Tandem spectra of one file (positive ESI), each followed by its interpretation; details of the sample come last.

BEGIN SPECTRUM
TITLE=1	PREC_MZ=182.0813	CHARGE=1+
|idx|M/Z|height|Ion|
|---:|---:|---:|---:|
|1|91.0546|999|C7H7+ benzyl/tropylium|
|2|92.0580|56||
|3|95.0494|433|C6H7O+|
|4|107.0490|177|C7H7O+ hydroxybenzyl|
|5|118.0653|93|C8H8N+|
|6|119.0492|575|C8H7O+|
|7|120.0533|57||
|8|123.0443|506||
|9|136.0758|614|C8H10NO+ tyrosine immonium|
|10|147.0454|61||
END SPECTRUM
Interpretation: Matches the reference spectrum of Tyrosine. Formula C9H11NO3, ion [M+H]+, structure NC(Cc1ccc(O)cc1)C(=O)O. No standard was run, so an isomer is possible. Class: Organic acids and derivatives / Carboxylic acids and derivatives. Eluted at 0.4 min.

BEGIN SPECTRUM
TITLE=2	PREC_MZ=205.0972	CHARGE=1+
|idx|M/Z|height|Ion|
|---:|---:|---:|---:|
|1|115.0544|183|C9H7+|
|2|117.0579|160|C8H7N+•|
|3|118.0656|999|C8H8N+|
|4|132.0806|254|C9H10N+|
|5|142.0660|197|C10H8N+|
|6|143.0731|400|C10H9N+•|
|7|144.0804|393|C10H10N+|
|8|146.0601|767|C9H8NO+|
|9|159.0925|154|C10H11N2+ tryptophan immonium|
|10|170.0606|142|C11H8NO+|
END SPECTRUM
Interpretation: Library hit: Tryptophan; C11H12N2O2; [M+H]+; c1ccc2[nH]cc(CC(N)C(=O)O)c2c1. Eluted at 1.1 min.

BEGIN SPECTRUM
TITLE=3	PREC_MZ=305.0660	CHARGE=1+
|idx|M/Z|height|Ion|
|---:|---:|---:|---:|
|1|123.0444|999||
|2|141.0699|200|C11H9+|
|3|147.0443|582|C9H7O2+|
|4|157.0651|264|C11H9O+|
|5|171.0431|220||
|6|185.0601|861|C12H9O2+|
|7|187.0753|226|C12H11O2+|
|8|199.0388|398|C12H7O3+|
|9|213.0548|786|C13H9O3+|
|10|241.0498|408|C14H9O4+|
END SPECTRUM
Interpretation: Composition C15H13O7+; not identified further. Eluted at 3.3 min.

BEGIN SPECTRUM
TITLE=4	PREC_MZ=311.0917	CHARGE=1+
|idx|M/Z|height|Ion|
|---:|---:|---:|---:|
|1|221.0960|249|C16H13O+|
|2|225.0897|138||
|3|231.0811|424|C17H11O+|
|4|232.0863|75||
|5|235.0760|105|C16H11O2+|
|6|247.0774|112||
|7|249.0910|999|C17H13O2+|
|8|250.0944|102||
|9|253.0865|65|C16H13O3+|
|10|263.0692|57||
END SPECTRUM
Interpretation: Composition C18H15O5+; not identified further. Eluted at 3.6 min.

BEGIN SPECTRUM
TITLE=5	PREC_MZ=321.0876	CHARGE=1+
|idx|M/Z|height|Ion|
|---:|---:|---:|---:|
|1|137.0602|54||
|2|229.0751|43||
|3|248.0717|15|C16H10NO2+|
|4|250.0874|43|C16H12NO2+|
|5|257.0706|19|C17H9N2O+|
|6|275.0834|55||
|7|278.0808|46|C17H12NO3+|
|8|303.0777|224|C18H11N2O3+|
|9|304.0667|57||
|10|321.0877|999|C18H13N2O4+ (precursor)|
END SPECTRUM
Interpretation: Ion C18H13N2O4+, likely [M+H]+ of C18H12N2O4; structure open. Eluted at 3.7 min.

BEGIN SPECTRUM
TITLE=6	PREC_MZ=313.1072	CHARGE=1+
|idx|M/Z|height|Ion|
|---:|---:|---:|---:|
|1|107.0486|148|C7H7O+|
|2|173.0608|232|C11H9O2+|
|3|207.0802|277|C15H11O+|
|4|221.0961|540|C16H13O+|
|5|225.0908|633|C15H13O2+|
|6|239.1056|164||
|7|249.0914|708|C17H13O2+|
|8|267.1012|999|C17H15O3+|
|9|277.0860|281|C18H13O3+|
|10|295.0968|293|C18H15O4+|
END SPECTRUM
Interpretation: Ion C18H17O5+, likely [M+H]+ of C18H16O5; structure open. Eluted at 3.7 min.

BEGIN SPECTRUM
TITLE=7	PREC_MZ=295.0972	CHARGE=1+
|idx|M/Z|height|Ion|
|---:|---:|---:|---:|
|1|107.0502|130|C7H7O+|
|2|179.0834|131||
|3|207.0806|224|C15H11O+|
|4|210.0678|170|C14H10O2+•|
|5|221.0966|374|C16H13O+|
|6|225.0912|253|C15H13O2+|
|7|249.0921|410|C17H13O2+|
|8|267.1027|999|C17H15O3+|
|9|277.0859|137|C18H13O3+|
|10|295.0936|222||
END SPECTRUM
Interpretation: Composition C18H15O4+; not identified further. Eluted at 3.7 min.

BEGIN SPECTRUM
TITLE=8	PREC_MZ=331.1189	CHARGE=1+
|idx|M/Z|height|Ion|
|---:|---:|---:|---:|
|1|173.0595|201|C11H9O2+|
|2|197.0954|152||
|3|207.0821|243||
|4|221.0971|422|C16H13O+|
|5|225.0923|747|C15H13O2+|
|6|249.0908|559|C17H13O2+|
|7|253.0870|182|C16H13O3+|
|8|267.1015|999|C17H15O3+|
|9|268.1044|229||
|10|277.0854|191|C18H13O3+|
END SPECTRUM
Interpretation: Ion C18H19O6+, likely [M+H]+ of C18H18O6; structure open. Eluted at 3.7 min.

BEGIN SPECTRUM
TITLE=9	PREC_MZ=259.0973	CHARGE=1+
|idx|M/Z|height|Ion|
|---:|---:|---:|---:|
|1|68.9970|24||
|2|91.0550|28||
|3|95.0496|37||
|4|103.0557|46||
|5|107.0504|23||
|6|121.0651|108|C8H9O+|
|7|123.0444|999||
|8|124.0481|107||
|9|149.0601|325|C9H9O2+|
|10|150.0618|29||
END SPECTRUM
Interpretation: Ion C15H15O4+, likely [M+H]+ of C15H14O4; structure open. Eluted at 4.0 min.
Candidates for C15H14O4 [M+H]+, with the chance of each: Demethylvestitol, Oc1ccc(C2COc3cc(O)ccc3C2)c(O)c1 (0.35); 3'-Hydroxyequol, Oc1ccc2c(c1)OCC(c1ccc(O)c(O)c1)C2 (0.03); not listed (0.62)

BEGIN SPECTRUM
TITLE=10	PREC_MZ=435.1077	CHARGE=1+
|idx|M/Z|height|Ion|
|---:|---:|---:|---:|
|1|107.0495|326|C7H7O+|
|2|311.0548|237|C17H11O6+|
|3|323.0559|657|C18H11O6+|
|4|324.0591|108||
|5|399.0876|469|C24H15O6+|
|6|400.0913|110||
|7|402.0731|190|C23H14O7+•|
|8|417.0970|999|C24H17O7+|
|9|418.0997|316||
|10|435.1076|173|C24H19O8+ (precursor)|
END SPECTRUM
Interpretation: Composition C24H19O8+; not identified further. Eluted at 4.1 min.

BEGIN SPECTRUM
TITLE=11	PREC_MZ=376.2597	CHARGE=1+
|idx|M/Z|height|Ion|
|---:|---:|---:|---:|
|1|209.1282|191|C11H17N2O2+|
|2|218.1300|68|C12H16N3O+|
|3|275.1751|85|C16H23N2O2+|
|4|292.2021|291|C16H26N3O2+|
|5|293.1876|163|C16H25N2O3+|
|6|294.1924|45||
|7|302.1867|317|C17H24N3O2+|
|8|303.1901|47||
|9|358.2513|45||
|10|376.2596|999|C21H34N3O3+ (precursor)|
END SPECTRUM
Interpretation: Composition C21H34N3O3+; not identified further. Eluted at 5.5 min.

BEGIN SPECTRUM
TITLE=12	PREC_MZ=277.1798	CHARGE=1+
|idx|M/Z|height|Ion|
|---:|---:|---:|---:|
|1|81.0687|136||
|2|107.0838|69||
|3|109.0656|96|C7H9O+|
|4|109.1049|70||
|5|111.0421|153||
|6|135.1188|69||
|7|137.0599|999||
|8|138.0660|111||
|9|147.1183|81||
|10|161.0960|71|C11H13O+|
END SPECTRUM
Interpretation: Composition C17H25O3+; not identified further. This ion alone may not settle the call. Eluted at 5.9 min.

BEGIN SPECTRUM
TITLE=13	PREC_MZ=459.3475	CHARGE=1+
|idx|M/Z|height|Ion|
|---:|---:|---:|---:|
|1|119.0860|385|C9H11+|
|2|145.1015|328|C11H13+|
|3|173.1327|418|C13H17+|
|4|175.1483|471|C13H19+|
|5|177.1638|566|C13H21+|
|6|187.1496|968|C14H19+|
|7|189.1625|380||
|8|201.1644|603|C15H21+|
|9|233.1543|999|C15H21O2+|
|10|247.1688|323||
END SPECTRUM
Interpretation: Ion C29H47O4+, likely [M+H]+ of C29H46O4; structure open. Eluted at 6.0 min.

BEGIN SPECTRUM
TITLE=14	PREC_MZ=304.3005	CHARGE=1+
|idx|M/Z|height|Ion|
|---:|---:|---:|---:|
|1|91.0545|999|C7H7+|
|2|92.0583|145||
|3|212.2379|669|C14H30N+|
|4|213.2403|136||
|5|304.2991|681|C21H38N+ (precursor)|
END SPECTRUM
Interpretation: [M]+ of C21H38N: Benzododecinium, CCCCCCCCCCCC[N+](C)(C)Cc1ccccc1, or an isomer much like it. Eluted at 6.3 min.
Candidates for C21H38N [M]+, with the chance of each: Benzododecinium, CCCCCCCCCCCC[N+](C)(C)Cc1ccccc1 (0.95); not listed (0.05)

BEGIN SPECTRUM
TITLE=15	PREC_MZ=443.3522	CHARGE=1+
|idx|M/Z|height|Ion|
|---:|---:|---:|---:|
|1|147.1181|471|C11H15+|
|2|159.1171|999|C12H15+|
|3|161.1323|774|C12H17+|
|4|173.1329|603|C13H17+|
|5|175.1485|655|C13H19+|
|6|187.1484|567|C14H19+|
|7|193.1588|551|C13H21O+|
|8|199.1482|503|C15H19+|
|9|367.2980|735||
|10|425.3420|831|C29H45O2+|
END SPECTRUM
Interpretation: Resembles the [M+H]+ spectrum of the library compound (C=C(C)C1CCC2(C(=O)O)CCC3(C)C(CCC4C5(C)CCC(=O)C(C)(C)C5C(O)CC43C)C12, m/z 471.3469); the precursor differs by -CO. That gives C29H46O3 ([M+H]+). The scaffold is a hypothesis. Eluted at 6.5 min.

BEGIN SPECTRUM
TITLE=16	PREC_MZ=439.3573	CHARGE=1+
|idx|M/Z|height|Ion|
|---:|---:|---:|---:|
|1|121.1013|340|C9H13+|
|2|123.0804|394|C8H11O+|
|3|133.1011|224|C10H13+|
|4|135.1186|239||
|5|149.1325|372|C11H17+|
|6|161.1341|246||
|7|189.1642|524|C14H21+|
|8|191.1787|426||
|9|203.1800|999|C15H23+|
|10|393.3125|274||
END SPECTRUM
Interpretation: Composition C30H47O2+; not identified further. Likely class: Prenol lipids. Eluted at 7.7 min.
Candidates for C30H48O3 [M+H-H2O]+, with the chance of each: Oleanolic acid, CC1(C)CCC2(C(=O)O)CCC3(C)C(=CCC4C5(C)CCC(O)C(C)(C)C5CCC43C)C2C1 (0.07); Katonic acid, CC1(C(=O)O)CCC2(C)CCC3(C)C(=CCC4C5(C)CCC(O)C(C)(C)C5CCC43C)C2C1 (0.03); not listed (0.90)

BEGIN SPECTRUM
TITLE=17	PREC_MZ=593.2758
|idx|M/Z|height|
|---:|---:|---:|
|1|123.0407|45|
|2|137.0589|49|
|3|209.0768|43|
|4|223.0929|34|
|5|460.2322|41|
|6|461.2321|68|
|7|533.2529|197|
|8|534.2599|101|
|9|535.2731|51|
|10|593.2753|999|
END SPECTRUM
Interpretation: No confident match or formula. Eluted at 8.1 min.

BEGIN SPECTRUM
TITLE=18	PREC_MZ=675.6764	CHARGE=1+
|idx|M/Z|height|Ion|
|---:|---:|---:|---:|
|1|111.1182|63||
|2|114.0917|49|C6H12NO+|
|3|135.1173|57|C10H15+|
|4|149.1337|51|C11H17+|
|5|163.1496|73||
|6|303.3053|196|C22H39+|
|7|304.3100|50||
|8|321.3151|299|C22H41O+|
|9|338.3416|999|C22H44NO+|
|10|339.3459|259||
END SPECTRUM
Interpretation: Composition C44H87N2O2+; not identified further. Likely class: Fatty Acyls. Eluted at 9.1 min.

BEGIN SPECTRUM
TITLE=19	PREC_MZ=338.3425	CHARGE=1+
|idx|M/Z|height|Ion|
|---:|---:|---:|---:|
|1|83.0865|743|C6H11+|
|2|95.0851|766|C7H11+|
|3|97.1022|650|C7H13+|
|4|100.0760|665|C5H10NO+|
|5|107.0864|649|C8H11+|
|6|111.0811|602|C7H11O+|
|7|114.0918|745|C6H12NO+|
|8|121.1021|805|C9H13+|
|9|135.1173|999|C10H15+|
|10|149.1333|557|C11H17+|
END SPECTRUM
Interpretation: [M+H]+ of FA 22:1 amide, C22H43NO; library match, given at the level the spectrum supports. Eluted at 9.6 min.

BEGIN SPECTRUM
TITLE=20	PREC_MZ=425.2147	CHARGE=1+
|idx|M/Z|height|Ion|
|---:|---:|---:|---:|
|1|123.0427|624||
|2|179.0674|386|C8H12NaO3+|
|3|181.0831|258||
|4|193.0831|222|C9H14NaO3+|
|5|195.1001|306|C9H16NaO3+|
|6|223.0945|181|C10H16NaO4+|
|7|235.1299|195||
|8|237.1093|999||
|9|295.1505|405||
|10|425.2144|210|C20H34NaO8+ (precursor)|
END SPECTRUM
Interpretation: Ion C20H34NaO8+, likely [M+Na]+ of C20H34O8; structure open. Eluted at 11.2 min.

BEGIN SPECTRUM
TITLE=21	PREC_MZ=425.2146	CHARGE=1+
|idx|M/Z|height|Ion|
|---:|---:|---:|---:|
|1|123.0415|630||
|2|179.0679|458|C8H12NaO3+|
|3|181.0845|377||
|4|195.0995|449|C9H16NaO3+|
|5|223.0955|222|C10H16NaO4+|
|6|235.1313|274|C12H20NaO3+|
|7|237.1110|999||
|8|255.1189|215||
|9|295.1516|413|C14H24NaO5+|
|10|425.2149|261|C20H34NaO8+ (precursor)|
END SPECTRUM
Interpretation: Ion C20H34NaO8+, likely [M+Na]+ of C20H34O8; structure open. Eluted at 11.7 min.

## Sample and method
Organism or sample type: Ceratotherium simum simum
Mass spectrometer: maXis
Study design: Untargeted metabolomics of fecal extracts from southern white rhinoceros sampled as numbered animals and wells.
Extract: methanol
Method: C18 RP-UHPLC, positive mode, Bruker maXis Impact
Material: feces
Data set: SD Zoo - TheWilds - Maxis
